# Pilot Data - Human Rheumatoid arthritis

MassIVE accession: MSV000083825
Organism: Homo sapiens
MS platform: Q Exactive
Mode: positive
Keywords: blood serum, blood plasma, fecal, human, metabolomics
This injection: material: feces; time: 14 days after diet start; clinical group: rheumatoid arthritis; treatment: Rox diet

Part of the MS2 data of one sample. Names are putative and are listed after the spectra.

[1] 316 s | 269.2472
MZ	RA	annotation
55.0547	30	C4H7+
57.0704	41	C4H9+
67.0546	45	C5H7+
69.0702	59	C5H9+
71.0858	31	C5H11+
81.0700	77	C6H9+
83.0857	47	C6H11+
87.0441	54	C4H7O2+
93.0699	41	C7H9+
95.0855	89	C7H11+
97.1012	41	C7H13+
107.0855	35	C8H11+
109.1012	45	C8H13+
121.1012	70	C9H13+
135.1167	57	C10H15+
149.1325	26
251.2371	27	C17H31O+ loss of H2O
269.2476	100	C17H33O2+ (precursor)
[2] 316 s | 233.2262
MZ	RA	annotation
67.0546	24	C5H7+
69.0702	7	C5H9+
79.0544	18	C6H7+
81.0700	36	C6H9+
83.0856	6	C6H11+
93.0699	31	C7H9+
95.0855	38	C7H11+
107.0855	28	C8H11+
109.1011	15	C8H13+
121.1011	100	C9H13+
123.1167	7	C9H15+
135.1167	65	C10H15+ loss of C7H14
137.1325	6	C10H17+ loss of C7H12
149.1325	21	C11H17+ loss of C6H12
151.1482	8	C11H19+ loss of C6H10
163.1481	6	C12H19+ loss of C5H10
177.1639	4	C13H21+ loss of C4H8
233.2265	97	C17H29+ (precursor)
[3] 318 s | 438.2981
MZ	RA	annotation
84.0810	8	C5H10N+
266.2843	100	C18H36N+
284.2948	48	C18H38NO+
364.2616	5	C18H39NO4P+ loss of C3H6O2
420.2881	20	C21H43NO5P+ loss of H2O
438.2974	26	C21H45NO6P+ (precursor)
[4] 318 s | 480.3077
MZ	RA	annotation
57.0704	4	C4H9+
62.0604	29	C2H8NO+
69.0702	8	C5H9+
81.0700	8	C6H9+
83.0857	6	C6H11+
88.0394	9	C3H6NO2+
95.0858	9	C7H11+
97.1013	7	C7H13+
104.1068	4
121.1010	7	C9H13+
155.0106	9	C3H8O5P+
201.1599	13
202.1633	4
265.2508	6
308.2956	9	C20H38NO+
339.2897	100	C21H39O3+
[5] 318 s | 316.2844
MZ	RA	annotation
58.0656	5	C3H8N+
60.0448	7	C2H6NO+
70.0654	10	C4H8N+
71.0494	6	C4H7O+
88.0757	96	C4H10NO+
95.0855	5	C7H11+
106.0863	100	C4H12NO2+
298.2742	43	C18H36NO2+ loss of H2O
298.3100	8
316.2845	19	C18H38NO3+ (precursor)
[6] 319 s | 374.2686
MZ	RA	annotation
50.0766	2
55.0546	4	C4H7+
67.0545	8	C5H7+
69.0701	8	C5H9+
81.0701	12	C6H9+
83.0856	6	C6H11+
95.0856	13	C7H11+
109.1008	6	C8H13+
136.0393	6	C7H6NO2+
148.0388	3	C8H6NO2+
150.0549	5	C8H8NO2+
154.0500	3	C7H8NO3+
166.0496	11	C8H8NO3+
281.7231	3
336.7314	3
356.2167	4
356.2586	38	C23H34NO2+ loss of H2O
374.2690	100	C23H36NO3+ (precursor)
[7] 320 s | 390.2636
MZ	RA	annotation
55.0547	12	C4H7+
57.0704	14	C4H9+
69.0703	28	C5H9+
81.0701	20	C6H9+
83.0857	28	C6H11+
95.0861	10	C7H11+
97.1012	20	C7H13+
114.0913	16	C6H12NO+
121.1009	8	C9H13+
135.1169	13	C10H15+
136.0392	80	C7H6NO2+
152.0343	18	C7H6NO3+
154.0498	40	C7H8NO3+
236.0922	10	C12H14NO4+
250.1086	9
264.1230	10	C14H18NO4+
372.2539	13	C23H34NO3+ loss of H2O
390.2633	100	C23H36NO4+ (precursor)
[8] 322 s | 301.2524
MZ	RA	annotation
67.0545	58	C5H7+
81.0336	33	C5H5O+
81.0700	77	C6H9+
93.0699	13	C7H9+
95.0855	76	C7H11+
109.1012	28	C8H13+
119.0856	17	C9H11+
121.0646	12	C8H9O+
121.1012	17	C9H13+
123.1168	20	C9H15+
131.0854	12	C10H11+
133.1011	12	C10H13+
137.1325	13	C10H17+
145.1010	15	C11H13+
147.1167	12	C11H15+
161.1322	11	C12H17+
283.2423	20	C21H31+ loss of H2O
301.2525	100	C21H33O+ (precursor)

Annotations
1 (269.2472): The ion is C17H33O2+.
2 (233.2262): The ion is C17H29+.
3 (438.2981): LPE O-16:1, C21H44NO6P, [M+H]+ (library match). Belongs to ether lysophosphatidylethanolamine.
4 (480.3077): LPE 18:1, C23H46NO7P, [M+H]+; lysophosphatidylethanolamine by its class-specific fragments.
5 (316.2844): Likely formula C18H37NO3 ([M+H]+, ion C18H38NO3+). Class: Fatty Acyls.
Candidates for C18H37NO3 [M+H]+, with the chance of each: CCCCCCCCCCCCCC(=O)NC(CO)C(C)O (in silico), p=0.19 | other, p=0.81
6 (374.2686): The ion is C23H36NO3+. Class: Benzene and substituted derivatives.
7 (390.2636): Likely formula C23H35NO4 ([M+H]+, ion C23H36NO4+). Class: Benzene and substituted derivatives.
8 (301.2524): The ion is C21H33O+.
